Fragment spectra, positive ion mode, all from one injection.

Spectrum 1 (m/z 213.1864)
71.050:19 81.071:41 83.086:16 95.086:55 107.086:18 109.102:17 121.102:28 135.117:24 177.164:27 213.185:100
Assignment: Ion formula C13H25O2+; adduct and structure open. Estimated probability 1.00. Eluted at 2316 s.
Fragment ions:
213.185 = precursor
177.164 = C13H21+
135.117 = C10H15+
109.102 = C8H13+
107.086 = C8H11+
95.086 = C7H11+
83.086 = C6H11+
81.071 = C6H9+
71.050 = C4H7O+

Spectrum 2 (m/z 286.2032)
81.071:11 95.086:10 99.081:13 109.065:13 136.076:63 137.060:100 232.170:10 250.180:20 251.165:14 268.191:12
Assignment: Ion formula C15H28NO4+; adduct and structure open. Estimated probability 1.00. Eluted at 2317 s.
Fragment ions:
268.191 = C15H26NO3+
251.165 = C15H23O3+
250.180 = C15H24NO2+
232.170 = C15H22NO+
137.060 = C8H9O2+
136.076 = C8H10NO+
109.065 = C7H9O+
99.081 = C6H11O+
95.086 = C7H11+
81.071 = C6H9+

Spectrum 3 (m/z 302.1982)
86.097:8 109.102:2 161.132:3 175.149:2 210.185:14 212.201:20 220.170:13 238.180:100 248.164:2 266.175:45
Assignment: C15H28NO5+; most likely C15H27NO5 as [M+H]+. No structure assigned. Estimated probability 0.97. Eluted at 2317 s.
Fragment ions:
266.175 = C15H24NO3+
238.180 = C14H24NO2+
220.170 = C14H22NO+
212.201 = C13H26NO+
210.185 = C13H24NO+
86.097 = C5H12N+

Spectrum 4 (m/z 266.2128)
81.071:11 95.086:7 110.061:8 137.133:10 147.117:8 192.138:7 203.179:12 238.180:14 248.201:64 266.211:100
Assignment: Ion formula C16H28NO2+; adduct and structure open. Estimated probability 0.99. Eluted at 2318 s.
Fragment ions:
266.211 = precursor
248.201 = C16H26NO+
238.180 = C14H24NO2+
203.179 = C15H23+
192.138 = C12H18NO+
147.117 = C11H15+
137.133 = C10H17+
110.061 = C6H8NO+
95.086 = C7H11+
81.071 = C6H9+

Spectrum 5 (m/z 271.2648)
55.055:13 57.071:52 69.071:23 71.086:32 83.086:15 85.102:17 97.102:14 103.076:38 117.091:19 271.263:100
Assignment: C17H35O2+; most likely C17H34O2 as [M+H]+. No structure assigned. Estimated probability 0.99. Eluted at 2318 s.
Fragment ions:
271.263 = precursor
117.091 = C6H13O2+
103.076 = C5H11O2+
97.102 = C7H13+
85.102 = C6H13+
83.086 = C6H11+
71.086 = C5H11+
69.071 = C5H9+
57.071 = C4H9+
55.055 = C4H7+
Possible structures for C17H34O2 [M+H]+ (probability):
Methyl hexadecanoate, CCCCCCCCCCCCCCCC(=O)OC: 38%
none of these: 62%

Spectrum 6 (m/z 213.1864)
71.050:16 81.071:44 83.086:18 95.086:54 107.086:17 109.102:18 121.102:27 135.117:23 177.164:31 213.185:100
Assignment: Ion formula C13H25O2+; adduct and structure open. Estimated probability 1.00. Eluted at 2318 s.
Fragment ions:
213.185 = precursor
177.164 = C13H21+
135.117 = C10H15+
109.102 = C8H13+
107.086 = C8H11+
95.086 = C7H11+
83.086 = C6H11+
81.071 = C6H9+
71.050 = C4H7O+

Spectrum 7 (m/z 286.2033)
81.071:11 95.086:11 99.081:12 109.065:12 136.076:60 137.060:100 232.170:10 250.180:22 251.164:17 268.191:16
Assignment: Ion formula C15H28NO4+; adduct and structure open. Estimated probability 1.00. Eluted at 2318 s.
Fragment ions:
268.191 = C15H26NO3+
251.164 = C15H23O3+
250.180 = C15H24NO2+
232.170 = C15H22NO+
137.060 = C8H9O2+
136.076 = C8H10NO+
109.065 = C7H9O+
99.081 = C6H11O+
95.086 = C7H11+
81.071 = C6H9+

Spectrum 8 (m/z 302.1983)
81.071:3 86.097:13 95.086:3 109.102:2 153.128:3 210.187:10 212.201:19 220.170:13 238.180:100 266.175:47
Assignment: C15H28NO5+; most likely C15H27NO5 as [M+H]+. No structure assigned. Estimated probability 0.96. Eluted at 2319 s.
Fragment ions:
266.175 = C15H24NO3+
238.180 = C14H24NO2+
220.170 = C14H22NO+
212.201 = C13H26NO+
210.187 = C13H24NO+
86.097 = C5H12N+

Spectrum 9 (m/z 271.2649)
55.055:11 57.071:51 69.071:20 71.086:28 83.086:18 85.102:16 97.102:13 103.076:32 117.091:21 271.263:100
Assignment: C17H35O2+; most likely C17H34O2 as [M+H]+. No structure assigned. Estimated probability 0.99. Eluted at 2319 s.
Fragment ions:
271.263 = precursor
117.091 = C6H13O2+
103.076 = C5H11O2+
97.102 = C7H13+
85.102 = C6H13+
83.086 = C6H11+
71.086 = C5H11+
69.071 = C5H9+
57.071 = C4H9+
55.055 = C4H7+
Possible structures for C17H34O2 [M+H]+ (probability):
Methyl hexadecanoate, CCCCCCCCCCCCCCCC(=O)OC: 38%
none of these: 62%

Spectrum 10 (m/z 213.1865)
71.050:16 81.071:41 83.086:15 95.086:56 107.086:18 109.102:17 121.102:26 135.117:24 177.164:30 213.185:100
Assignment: Ion formula C13H25O2+; adduct and structure open. Estimated probability 1.00. Eluted at 2319 s.
Fragment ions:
213.185 = precursor
177.164 = C13H21+
135.117 = C10H15+
109.102 = C8H13+
107.086 = C8H11+
95.086 = C7H11+
83.086 = C6H11+
81.071 = C6H9+
71.050 = C4H7O+

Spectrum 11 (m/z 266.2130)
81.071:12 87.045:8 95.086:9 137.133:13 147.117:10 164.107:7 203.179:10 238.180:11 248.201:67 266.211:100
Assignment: Ion formula C16H28NO2+; adduct and structure open. Estimated probability 0.99. Eluted at 2319 s.
Fragment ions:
266.211 = precursor
248.201 = C16H26NO+
238.180 = C14H24NO2+
203.179 = C15H23+
164.107 = C10H14NO+
147.117 = C11H15+
137.133 = C10H17+
95.086 = C7H11+
87.045 = C4H7O2+
81.071 = C6H9+

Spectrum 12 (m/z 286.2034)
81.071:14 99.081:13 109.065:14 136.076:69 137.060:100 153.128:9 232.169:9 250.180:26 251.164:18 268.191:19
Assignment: Ion formula C15H28NO4+; adduct and structure open. Estimated probability 1.00. Eluted at 2320 s.
Fragment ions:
268.191 = C15H26NO3+
251.164 = C15H23O3+
250.180 = C15H24NO2+
232.169 = C15H22NO+
153.128 = C10H17O+
137.060 = C8H9O2+
136.076 = C8H10NO+
109.065 = C7H9O+
99.081 = C6H11O+
81.071 = C6H9+

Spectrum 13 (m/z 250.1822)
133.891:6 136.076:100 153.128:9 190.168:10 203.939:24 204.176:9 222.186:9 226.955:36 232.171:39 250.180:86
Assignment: Ion formula C15H24NO2+; adduct and structure open. Estimated probability 0.97. Eluted at 2320 s.
Fragment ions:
250.180 = precursor
232.171 = C15H22NO+
222.186 = C14H24NO+
204.176 = C14H22N+
153.128 = C10H17O+
136.076 = C8H10NO+

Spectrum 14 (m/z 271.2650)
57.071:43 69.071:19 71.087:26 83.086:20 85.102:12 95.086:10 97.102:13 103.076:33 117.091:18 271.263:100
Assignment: C17H35O2+; most likely C17H34O2 as [M+H]+. No structure assigned. Likely class: Fatty Acyls. Estimated probability 0.99. Eluted at 2321 s.
Fragment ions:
271.263 = precursor
117.091 = C6H13O2+
103.076 = C5H11O2+
97.102 = C7H13+
95.086 = C7H11+
85.102 = C6H13+
83.086 = C6H11+
71.087 = C5H11+
69.071 = C5H9+
57.071 = C4H9+
Possible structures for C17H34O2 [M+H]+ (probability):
Methyl hexadecanoate, CCCCCCCCCCCCCCCC(=O)OC: 38%
none of these: 62%

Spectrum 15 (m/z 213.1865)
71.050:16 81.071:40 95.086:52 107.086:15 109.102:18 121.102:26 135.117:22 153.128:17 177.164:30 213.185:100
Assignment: Ion formula C13H25O2+; adduct and structure open. Estimated probability 1.00. Eluted at 2321 s.
Fragment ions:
213.185 = precursor
177.164 = C13H21+
153.128 = C10H17O+
135.117 = C10H15+
109.102 = C8H13+
107.086 = C8H11+
95.086 = C7H11+
81.071 = C6H9+
71.050 = C4H7O+

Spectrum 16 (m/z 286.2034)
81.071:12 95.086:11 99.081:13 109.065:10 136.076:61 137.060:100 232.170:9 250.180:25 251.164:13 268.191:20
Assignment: Ion formula C15H28NO4+; adduct and structure open. Estimated probability 1.00. Eluted at 2321 s.
Fragment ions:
268.191 = C15H26NO3+
251.164 = C15H23O3+
250.180 = C15H24NO2+
232.170 = C15H22NO+
137.060 = C8H9O2+
136.076 = C8H10NO+
109.065 = C7H9O+
99.081 = C6H11O+
95.086 = C7H11+
81.071 = C6H9+

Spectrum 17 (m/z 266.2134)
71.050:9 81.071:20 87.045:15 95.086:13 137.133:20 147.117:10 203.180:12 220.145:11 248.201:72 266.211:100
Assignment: Ion formula C16H28NO2+; adduct and structure open. Estimated probability 0.99. Eluted at 2321 s.
Fragment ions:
266.211 = precursor
248.201 = C16H26NO+
203.180 = C15H23+
147.117 = C11H15+
137.133 = C10H17+
95.086 = C7H11+
87.045 = C4H7O2+
81.071 = C6H9+
71.050 = C4H7O+

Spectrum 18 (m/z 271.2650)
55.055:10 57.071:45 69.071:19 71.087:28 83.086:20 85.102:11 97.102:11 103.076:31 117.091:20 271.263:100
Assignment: C17H35O2+; most likely C17H34O2 as [M+H]+. No structure assigned. Likely class: Fatty Acyls. Estimated probability 0.99. Eluted at 2322 s.
Fragment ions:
271.263 = precursor
117.091 = C6H13O2+
103.076 = C5H11O2+
97.102 = C7H13+
85.102 = C6H13+
83.086 = C6H11+
71.087 = C5H11+
69.071 = C5H9+
57.071 = C4H9+
55.055 = C4H7+
Possible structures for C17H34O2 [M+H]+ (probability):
Methyl hexadecanoate, CCCCCCCCCCCCCCCC(=O)OC: 38%
none of these: 62%

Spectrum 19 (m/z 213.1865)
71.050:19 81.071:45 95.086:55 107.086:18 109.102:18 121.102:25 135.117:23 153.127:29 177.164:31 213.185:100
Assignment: Ion formula C13H25O2+; adduct and structure open. Estimated probability 1.00. Eluted at 2322 s.
Fragment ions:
213.185 = precursor
177.164 = C13H21+
153.127 = C10H17O+
135.117 = C10H15+
109.102 = C8H13+
107.086 = C8H11+
95.086 = C7H11+
81.071 = C6H9+
71.050 = C4H7O+

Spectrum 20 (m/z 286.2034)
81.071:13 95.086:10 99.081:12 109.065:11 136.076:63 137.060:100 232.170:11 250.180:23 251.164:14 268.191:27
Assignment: Ion formula C15H28NO4+; adduct and structure open. Estimated probability 1.00. Eluted at 2323 s.
Fragment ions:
268.191 = C15H26NO3+
251.164 = C15H23O3+
250.180 = C15H24NO2+
232.170 = C15H22NO+
137.060 = C8H9O2+
136.076 = C8H10NO+
109.065 = C7H9O+
99.081 = C6H11O+
95.086 = C7H11+
81.071 = C6H9+

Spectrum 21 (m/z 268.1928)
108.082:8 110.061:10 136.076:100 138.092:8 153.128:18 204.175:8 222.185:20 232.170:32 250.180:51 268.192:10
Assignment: Ion formula C15H26NO3+; adduct and structure open. Estimated probability 1.00. Eluted at 2323 s.
Fragment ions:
268.192 = precursor
250.180 = C15H24NO2+
232.170 = C15H22NO+
222.185 = C14H24NO+
204.175 = C14H22N+
153.128 = C10H17O+
138.092 = C8H12NO+
136.076 = C8H10NO+
110.061 = C6H8NO+
108.082 = C7H10N+

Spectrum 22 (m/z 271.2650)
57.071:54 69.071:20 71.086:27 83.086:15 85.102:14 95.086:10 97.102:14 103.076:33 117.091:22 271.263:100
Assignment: C17H35O2+; most likely C17H34O2 as [M+H]+. No structure assigned. Likely class: Fatty Acyls. Estimated probability 0.99. Eluted at 2324 s.
Fragment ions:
271.263 = precursor
117.091 = C6H13O2+
103.076 = C5H11O2+
97.102 = C7H13+
95.086 = C7H11+
85.102 = C6H13+
83.086 = C6H11+
71.086 = C5H11+
69.071 = C5H9+
57.071 = C4H9+
Possible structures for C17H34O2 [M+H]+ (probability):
Methyl hexadecanoate, CCCCCCCCCCCCCCCC(=O)OC: 38%
none of these: 62%

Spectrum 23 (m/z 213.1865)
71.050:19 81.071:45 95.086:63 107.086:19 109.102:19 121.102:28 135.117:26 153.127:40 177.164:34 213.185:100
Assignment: C13H25O2+; most likely C13H24O2 as [M+H]+. No structure assigned. Estimated probability 0.91. Eluted at 2324 s.
Fragment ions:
213.185 = precursor
177.164 = C13H21+
153.127 = C10H17O+
135.117 = C10H15+
109.102 = C8H13+
107.086 = C8H11+
95.086 = C7H11+
81.071 = C6H9+
71.050 = C4H7O+

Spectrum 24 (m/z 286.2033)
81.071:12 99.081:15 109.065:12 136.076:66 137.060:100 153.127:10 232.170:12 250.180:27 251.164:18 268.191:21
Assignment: Ion formula C15H28NO4+; adduct and structure open. Estimated probability 1.00. Eluted at 2324 s.
Fragment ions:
268.191 = C15H26NO3+
251.164 = C15H23O3+
250.180 = C15H24NO2+
232.170 = C15H22NO+
153.127 = C10H17O+
137.060 = C8H9O2+
136.076 = C8H10NO+
109.065 = C7H9O+
99.081 = C6H11O+
81.071 = C6H9+

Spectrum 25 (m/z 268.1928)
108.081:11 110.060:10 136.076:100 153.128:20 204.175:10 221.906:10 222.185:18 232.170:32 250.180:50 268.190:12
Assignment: Ion formula C15H26NO3+; adduct and structure open. Estimated probability 1.00. Eluted at 2324 s.
Fragment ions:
268.190 = precursor
250.180 = C15H24NO2+
232.170 = C15H22NO+
222.185 = C14H24NO+
204.175 = C14H22N+
153.128 = C10H17O+
136.076 = C8H10NO+
110.060 = C6H8NO+
108.081 = C7H10N+

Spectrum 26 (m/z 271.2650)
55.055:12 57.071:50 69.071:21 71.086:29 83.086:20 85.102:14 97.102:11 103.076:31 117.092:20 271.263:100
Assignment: C17H35O2+; most likely C17H34O2 as [M+H]+. No structure assigned. Estimated probability 0.99. Eluted at 2325 s.
Fragment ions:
271.263 = precursor
117.092 = C6H13O2+
103.076 = C5H11O2+
97.102 = C7H13+
85.102 = C6H13+
83.086 = C6H11+
71.086 = C5H11+
69.071 = C5H9+
57.071 = C4H9+
55.055 = C4H7+
Possible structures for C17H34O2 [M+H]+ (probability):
Methyl hexadecanoate, CCCCCCCCCCCCCCCC(=O)OC: 38%
none of these: 62%

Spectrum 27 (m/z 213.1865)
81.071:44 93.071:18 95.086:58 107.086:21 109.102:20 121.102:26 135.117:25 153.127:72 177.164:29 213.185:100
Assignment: C13H25O2+; most likely C13H24O2 as [M+H]+. No structure assigned. Estimated probability 0.90. Eluted at 2326 s.
Fragment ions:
213.185 = precursor
177.164 = C13H21+
153.127 = C10H17O+
135.117 = C10H15+
109.102 = C8H13+
107.086 = C8H11+
95.086 = C7H11+
93.071 = C7H9+
81.071 = C6H9+

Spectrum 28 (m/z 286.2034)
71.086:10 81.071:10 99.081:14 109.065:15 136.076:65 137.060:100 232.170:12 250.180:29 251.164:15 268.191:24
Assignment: Ion formula C15H28NO4+; adduct and structure open. Estimated probability 1.00. Eluted at 2326 s.
Fragment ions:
268.191 = C15H26NO3+
251.164 = C15H23O3+
250.180 = C15H24NO2+
232.170 = C15H22NO+
137.060 = C8H9O2+
136.076 = C8H10NO+
109.065 = C7H9O+
99.081 = C6H11O+
81.071 = C6H9+
71.086 = C5H11+

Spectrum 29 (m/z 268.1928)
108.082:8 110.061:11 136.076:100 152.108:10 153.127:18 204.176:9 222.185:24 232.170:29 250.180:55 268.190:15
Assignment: Ion formula C15H26NO3+; adduct and structure open. Estimated probability 1.00. Eluted at 2326 s.
Fragment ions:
268.190 = precursor
250.180 = C15H24NO2+
232.170 = C15H22NO+
222.185 = C14H24NO+
204.176 = C14H22N+
153.127 = C10H17O+
152.108 = C9H14NO+
136.076 = C8H10NO+
110.061 = C6H8NO+
108.082 = C7H10N+

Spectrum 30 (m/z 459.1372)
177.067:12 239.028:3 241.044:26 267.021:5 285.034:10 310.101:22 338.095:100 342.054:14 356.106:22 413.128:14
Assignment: No confident match or formula. Eluted at 2326 s.

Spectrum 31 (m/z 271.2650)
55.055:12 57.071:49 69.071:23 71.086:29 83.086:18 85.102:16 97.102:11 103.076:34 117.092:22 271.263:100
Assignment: C17H35O2+; most likely C17H34O2 as [M+H]+. No structure assigned. Estimated probability 0.99. Eluted at 2327 s.
Fragment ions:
271.263 = precursor
117.092 = C6H13O2+
103.076 = C5H11O2+
97.102 = C7H13+
85.102 = C6H13+
83.086 = C6H11+
71.086 = C5H11+
69.071 = C5H9+
57.071 = C4H9+
Possible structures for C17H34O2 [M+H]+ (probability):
Methyl hexadecanoate, CCCCCCCCCCCCCCCC(=O)OC: 38%
none of these: 62%

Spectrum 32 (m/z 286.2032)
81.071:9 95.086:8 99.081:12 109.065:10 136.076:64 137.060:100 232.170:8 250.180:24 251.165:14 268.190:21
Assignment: Ion formula C15H28NO4+; adduct and structure open. Estimated probability 1.00. Eluted at 2327 s.
Fragment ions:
268.190 = C15H26NO3+
251.165 = C15H23O3+
250.180 = C15H24NO2+
232.170 = C15H22NO+
137.060 = C8H9O2+
136.076 = C8H10NO+
109.065 = C7H9O+
99.081 = C6H11O+
95.086 = C7H11+
81.071 = C6H9+

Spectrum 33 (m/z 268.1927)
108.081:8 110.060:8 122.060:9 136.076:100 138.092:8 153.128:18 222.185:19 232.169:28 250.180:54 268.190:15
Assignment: Ion formula C15H26NO3+; adduct and structure open. Estimated probability 1.00. Eluted at 2327 s.
Fragment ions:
268.190 = precursor
250.180 = C15H24NO2+
232.169 = C15H22NO+
222.185 = C14H24NO+
153.128 = C10H17O+
138.092 = C8H12NO+
136.076 = C8H10NO+
122.060 = C7H8NO+
110.060 = C6H8NO+
108.081 = C7H10N+

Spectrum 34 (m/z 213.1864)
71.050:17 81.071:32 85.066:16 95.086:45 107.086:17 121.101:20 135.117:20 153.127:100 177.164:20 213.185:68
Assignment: C13H25O2+; most likely C13H24O2 as [M+H]+. No structure assigned. Estimated probability 0.89. Eluted at 2328 s.
Fragment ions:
213.185 = precursor
177.164 = C13H21+
153.127 = C10H17O+
135.117 = C10H15+
107.086 = C8H11+
95.086 = C7H11+
85.066 = C5H9O+
81.071 = C6H9+
71.050 = C4H7O+

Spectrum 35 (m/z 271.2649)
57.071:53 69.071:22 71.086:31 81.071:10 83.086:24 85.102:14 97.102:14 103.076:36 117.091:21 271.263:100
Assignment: C17H35O2+; most likely C17H34O2 as [M+H]+. No structure assigned. Likely class: Fatty Acyls. Estimated probability 0.99. Eluted at 2329 s.
Fragment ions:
271.263 = precursor
117.091 = C6H13O2+
103.076 = C5H11O2+
97.102 = C7H13+
85.102 = C6H13+
83.086 = C6H11+
81.071 = C6H9+
71.086 = C5H11+
69.071 = C5H9+
57.071 = C4H9+
Possible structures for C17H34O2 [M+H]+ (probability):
Methyl hexadecanoate, CCCCCCCCCCCCCCCC(=O)OC: 38%
none of these: 62%

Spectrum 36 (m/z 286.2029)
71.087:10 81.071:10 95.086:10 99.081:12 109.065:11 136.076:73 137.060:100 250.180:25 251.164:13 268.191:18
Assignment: Ion formula C15H28NO4+; adduct and structure open. Estimated probability 1.00. Eluted at 2329 s.
Fragment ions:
268.191 = C15H26NO3+
251.164 = C15H23O3+
250.180 = C15H24NO2+
137.060 = C8H9O2+
136.076 = C8H10NO+
109.065 = C7H9O+
99.081 = C6H11O+
95.086 = C7H11+
81.071 = C6H9+
71.087 = C5H11+

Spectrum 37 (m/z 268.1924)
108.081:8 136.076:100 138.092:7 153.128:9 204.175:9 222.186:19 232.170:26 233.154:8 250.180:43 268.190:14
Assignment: Ion formula C15H26NO3+; adduct and structure open. Estimated probability 1.00. Possibly an in-source product of scan 32. Eluted at 2329 s.
Fragment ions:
268.190 = precursor
250.180 = C15H24NO2+
233.154 = C15H21O2+
232.170 = C15H22NO+
222.186 = C14H24NO+
204.175 = C14H22N+
153.128 = C10H17O+
138.092 = C8H12NO+
136.076 = C8H10NO+
108.081 = C7H10N+

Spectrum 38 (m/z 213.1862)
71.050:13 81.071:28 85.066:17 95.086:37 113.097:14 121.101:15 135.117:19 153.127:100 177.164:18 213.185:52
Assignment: C13H25O2+; most likely C13H24O2 as [M+H]+. No structure assigned. Estimated probability 0.88. Eluted at 2329 s.
Fragment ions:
213.185 = precursor
177.164 = C13H21+
153.127 = C10H17O+
135.117 = C10H15+
113.097 = C7H13O+
95.086 = C7H11+
85.066 = C5H9O+
81.071 = C6H9+
71.050 = C4H7O+

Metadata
Source: Streptomyces coelicolor
Acquired on: Diones UltiMate 3000
Study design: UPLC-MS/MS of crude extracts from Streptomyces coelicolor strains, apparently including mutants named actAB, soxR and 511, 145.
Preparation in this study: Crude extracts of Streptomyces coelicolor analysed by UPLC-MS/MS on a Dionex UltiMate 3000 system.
Data set: Streptomyces data August 2019
Tags: Streptomyces
